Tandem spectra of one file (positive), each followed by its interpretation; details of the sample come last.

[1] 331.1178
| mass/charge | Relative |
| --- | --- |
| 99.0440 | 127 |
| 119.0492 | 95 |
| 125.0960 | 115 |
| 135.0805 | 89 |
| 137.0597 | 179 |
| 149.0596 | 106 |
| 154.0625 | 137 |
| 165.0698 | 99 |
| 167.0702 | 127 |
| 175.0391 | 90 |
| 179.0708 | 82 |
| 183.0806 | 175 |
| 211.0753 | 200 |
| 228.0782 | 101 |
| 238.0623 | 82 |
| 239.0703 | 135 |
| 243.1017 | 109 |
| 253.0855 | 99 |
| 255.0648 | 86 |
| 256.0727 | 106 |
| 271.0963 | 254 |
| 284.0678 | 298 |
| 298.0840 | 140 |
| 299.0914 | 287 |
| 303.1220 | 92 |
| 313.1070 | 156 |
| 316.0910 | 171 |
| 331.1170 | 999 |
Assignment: Tentative composition C18H19O6+. tR 217 s.
Peaks:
  99.0440 C5H7O2+
  119.0492 C8H7O+
  137.0597 C8H9O2+
  149.0596 C9H9O2+
  154.0625 C8H10O3+•
  165.0698 C13H9+
  167.0702 C9H11O3+
  175.0391 C10H7O3+
  179.0708 C10H11O3+
  183.0806 C13H11O+
  211.0753 C14H11O2+
  228.0782 C14H12O3+•
  238.0623 C15H10O3+•
  239.0703 C15H11O3+
  243.1017 C15H15O3+
  253.0855 C16H13O3+
  255.0648 C15H11O4+
  256.0727 C15H12O4+•
  271.0963 C16H15O4+
  284.0678 C16H12O5+•
  298.0840 C17H14O5+•
  299.0914 C17H15O5+
  303.1220 C17H19O5+
  313.1070 C18H17O5+
  331.1170 C18H19O6+ precursor

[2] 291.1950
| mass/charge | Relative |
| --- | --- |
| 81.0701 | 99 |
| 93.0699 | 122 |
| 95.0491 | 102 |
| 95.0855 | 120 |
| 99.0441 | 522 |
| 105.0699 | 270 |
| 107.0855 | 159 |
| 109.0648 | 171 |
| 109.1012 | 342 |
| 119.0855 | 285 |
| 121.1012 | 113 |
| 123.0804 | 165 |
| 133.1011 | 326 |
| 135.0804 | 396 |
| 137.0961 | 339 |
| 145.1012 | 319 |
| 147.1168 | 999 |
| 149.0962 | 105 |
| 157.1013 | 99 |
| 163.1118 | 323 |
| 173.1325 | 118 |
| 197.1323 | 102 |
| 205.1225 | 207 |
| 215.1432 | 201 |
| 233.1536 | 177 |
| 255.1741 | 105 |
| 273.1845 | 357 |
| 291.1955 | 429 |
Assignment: Ion formula C18H27O3+; adduct and structure open. tR 216 s.
Peaks:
  81.0701 C6H9+
  93.0699 C7H9+
  95.0491 C6H7O+
  95.0855 C7H11+
  99.0441 C5H7O2+
  105.0699 C8H9+
  107.0855 C8H11+
  109.0648 C7H9O+
  109.1012 C8H13+
  119.0855 C9H11+
  121.1012 C9H13+
  133.1011 C10H13+
  137.0961 C9H13O+
  145.1012 C11H13+
  147.1168 C11H15+
  149.0962 C10H13O+
  157.1013 C12H13+
  163.1118 C11H15O+
  173.1325 C13H17+
  197.1323 C15H17+
  205.1225 C13H17O2+
  215.1432 C15H19O+
  233.1536 C15H21O2+
  255.1741 C18H23O+
  273.1845 C18H25O2+
  291.1955 C18H27O3+ precursor

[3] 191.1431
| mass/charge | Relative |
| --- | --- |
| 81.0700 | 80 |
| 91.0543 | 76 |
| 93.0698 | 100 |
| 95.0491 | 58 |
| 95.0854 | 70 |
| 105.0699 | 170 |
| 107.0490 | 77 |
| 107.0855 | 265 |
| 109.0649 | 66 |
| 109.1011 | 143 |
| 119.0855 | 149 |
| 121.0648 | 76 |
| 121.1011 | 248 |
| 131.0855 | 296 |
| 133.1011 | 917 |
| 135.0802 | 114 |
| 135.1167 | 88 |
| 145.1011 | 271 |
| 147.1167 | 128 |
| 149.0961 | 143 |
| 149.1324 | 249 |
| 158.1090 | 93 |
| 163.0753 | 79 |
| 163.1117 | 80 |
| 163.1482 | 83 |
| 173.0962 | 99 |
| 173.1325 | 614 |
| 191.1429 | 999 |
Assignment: Ion formula C13H19O+; adduct and structure open. tR 215 s.
Peaks:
  81.0700 C6H9+
  91.0543 C7H7+
  93.0698 C7H9+
  95.0491 C6H7O+
  95.0854 C7H11+
  105.0699 C8H9+
  107.0490 C7H7O+
  107.0855 C8H11+
  109.0649 C7H9O+
  109.1011 C8H13+
  119.0855 C9H11+
  121.0648 C8H9O+
  121.1011 C9H13+
  131.0855 C10H11+
  133.1011 C10H13+
  135.1167 C10H15+
  145.1011 C11H13+
  147.1167 C11H15+
  149.0961 C10H13O+
  149.1324 C11H17+
  158.1090 C12H14+•
  163.1117 C11H15O+
  163.1482 C12H19+
  173.1325 C13H17+
  191.1429 C13H19O+ precursor

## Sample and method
Study organism: Homo sapiens
MS platform: Q Exactive
Sample: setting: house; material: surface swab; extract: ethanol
Study: Homechem LCMS data
